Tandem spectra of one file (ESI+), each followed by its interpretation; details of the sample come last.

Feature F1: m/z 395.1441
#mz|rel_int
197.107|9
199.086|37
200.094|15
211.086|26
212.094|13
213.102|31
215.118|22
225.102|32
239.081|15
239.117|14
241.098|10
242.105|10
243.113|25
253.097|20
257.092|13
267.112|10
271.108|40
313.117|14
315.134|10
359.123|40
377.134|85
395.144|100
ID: Ion C18H23N2O8+, likely [M+H]+ of C18H22N2O8; structure open. Estimated probability 0.92. Observed at 3.6 min. Collision energy 60.
Peak formulas, by exact mass: 197.107 = C13H13N2+ | 199.086 = C12H11N2O+ | 200.094 = C12H12N2O+• | 211.086 = C13H11N2O+ | 212.094 = C13H12N2O+• | 213.102 = C13H13N2O+ | 215.118 = C13H15N2O+ | 225.102 = C14H13N2O+ | 239.117 = C15H15N2O+ | 241.098 = C14H13N2O2+ | 242.105 = C14H14N2O2+• | 243.113 = C14H15N2O2+ | 253.097 = C15H13N2O2+ | 257.092 = C14H13N2O3+ | 267.112 = C16H15N2O2+ | 271.108 = C15H15N2O3+ | 313.117 = C17H17N2O4+ loss of CH6O4 | 315.134 = C17H19N2O4+ loss of CH4O4 | 359.123 = C18H19N2O6+ loss of 2 H2O | 377.134 = C18H21N2O7+ loss of H2O | 395.144 = precursor

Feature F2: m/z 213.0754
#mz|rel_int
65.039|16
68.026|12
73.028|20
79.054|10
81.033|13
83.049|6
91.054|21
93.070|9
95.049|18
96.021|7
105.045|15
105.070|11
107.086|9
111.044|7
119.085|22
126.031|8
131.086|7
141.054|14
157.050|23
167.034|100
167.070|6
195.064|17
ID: Ion C10H13O5+, likely [M+H]+ of C10H12O5; structure open. Likely class: Organooxygen compounds. Estimated probability 0.94. Observed at 3.6 min. Collision energy 60.
Peak formulas, by exact mass: 65.039 = C5H5+ | 73.028 = C3H5O2+ | 79.054 = C6H7+ | 81.033 = C5H5O+ | 83.049 = C5H7O+ | 91.054 = C7H7+ | 93.070 = C7H9+ | 95.049 = C6H7O+ | 105.070 = C8H9+ | 107.086 = C8H11+ | 111.044 = C6H7O2+ | 141.054 = C7H9O3+ loss of C3H4O2 | 157.050 = C7H9O4+ loss of C3H4O | 167.034 = C8H7O4+ loss of C2H6O | 167.070 = C9H11O3+ loss of CH2O2 | 195.064 = C10H11O4+ loss of H2O
Candidates for C10H12O5 [M+H]+, with the chance of each: COc1cc(C(=O)CCO)cc(O)c1O (in silico) 0.19 | 5-(1,3-dioxolan-2-yl)-3-methoxybenzene-1,2-diol, COc1cc(C2OCCO2)cc(O)c1O 0.06 | not listed 0.75

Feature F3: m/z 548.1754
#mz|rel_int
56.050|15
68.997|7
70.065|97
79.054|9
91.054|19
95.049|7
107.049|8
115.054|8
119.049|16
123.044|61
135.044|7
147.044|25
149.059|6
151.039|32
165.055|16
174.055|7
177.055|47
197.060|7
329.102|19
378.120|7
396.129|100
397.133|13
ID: Best ion formula, uncertain: C26H30NO12+. Estimated probability 0.70. Observed at 3.7 min. Collision energy 60.
Peak formulas, by exact mass: 56.050 = C3H6N+ | 68.997 = C3HO2+ | 70.065 = C4H8N+ | 79.054 = C6H7+ | 91.054 = C7H7+ | 95.049 = C6H7O+ | 107.049 = C7H7O+ | 115.054 = C9H7+ | 119.049 = C8H7O+ | 123.044 = C7H7O2+ | 135.044 = C8H7O2+ | 147.044 = C9H7O2+ | 149.059 = C9H9O2+ | 151.039 = C8H7O3+ | 165.055 = C9H9O3+ | 174.055 = C10H8NO2+ | 177.055 = C10H9O3+ | 197.060 = C13H9O2+ | 329.102 = C18H17O6+ | 396.129 = C18H22NO9+

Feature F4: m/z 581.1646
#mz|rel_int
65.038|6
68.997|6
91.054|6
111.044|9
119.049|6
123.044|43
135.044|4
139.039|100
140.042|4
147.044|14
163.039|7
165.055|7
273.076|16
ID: The ion is C30H29O12+. Estimated probability 0.99. Observed at 3.7 min. Collision energy 60.
Peak formulas, by exact mass: 65.038 = C5H5+ | 68.997 = C3HO2+ | 91.054 = C7H7+ | 111.044 = C6H7O2+ | 119.049 = C8H7O+ | 123.044 = C7H7O2+ | 135.044 = C8H7O2+ | 139.039 = C7H7O3+ | 147.044 = C9H7O2+ | 163.039 = C9H7O3+ | 165.055 = C9H9O3+ | 273.076 = C15H13O5+

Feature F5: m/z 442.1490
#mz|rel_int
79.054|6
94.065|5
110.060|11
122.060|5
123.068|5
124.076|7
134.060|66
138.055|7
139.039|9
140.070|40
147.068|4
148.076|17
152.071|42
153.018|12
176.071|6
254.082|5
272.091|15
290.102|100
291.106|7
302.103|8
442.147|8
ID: Ion C23H24NO8+, likely [M+H]+ of C23H23NO8; structure open. Likely class: Flavonoids. Estimated probability 0.93. Observed at 3.7 min. Collision energy 60.
Peak formulas, by exact mass: 79.054 = C6H7+ | 94.065 = C6H8N+ | 110.060 = C6H8NO+ | 122.060 = C7H8NO+ | 124.076 = C7H10NO+ | 134.060 = C8H8NO+ | 138.055 = C7H8NO2+ | 139.039 = C7H7O3+ | 140.070 = C7H10NO2+ | 148.076 = C9H10NO+ | 152.071 = C8H10NO2+ | 153.018 = C7H5O4+ | 176.071 = C10H10NO2+ | 254.082 = C15H12NO3+ | 272.091 = C15H14NO4+ | 290.102 = C15H16NO5+ | 302.103 = C16H16NO5+ | 442.147 = precursor
Candidates for C23H23NO8 [M+H]+, with the chance of each: Cc1ncc(CO)c(Cc2c(O)cc(O)c3c2OC(c2ccc(O)c(O)c2)C(O)C3)c1O (in silico) 0.15 | not listed 0.85

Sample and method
Organism: Quercus ilex
MS platform: Thermo Q Exactive Orbitrap
Sample: material: leaf; method: positive mode; time: day 12; treatment: control (watered, not inoculated); chromatography: Reversed phase; ACQUITY UPLC BEH C18 (100 x 2.1mm,1.7um)
Dataset: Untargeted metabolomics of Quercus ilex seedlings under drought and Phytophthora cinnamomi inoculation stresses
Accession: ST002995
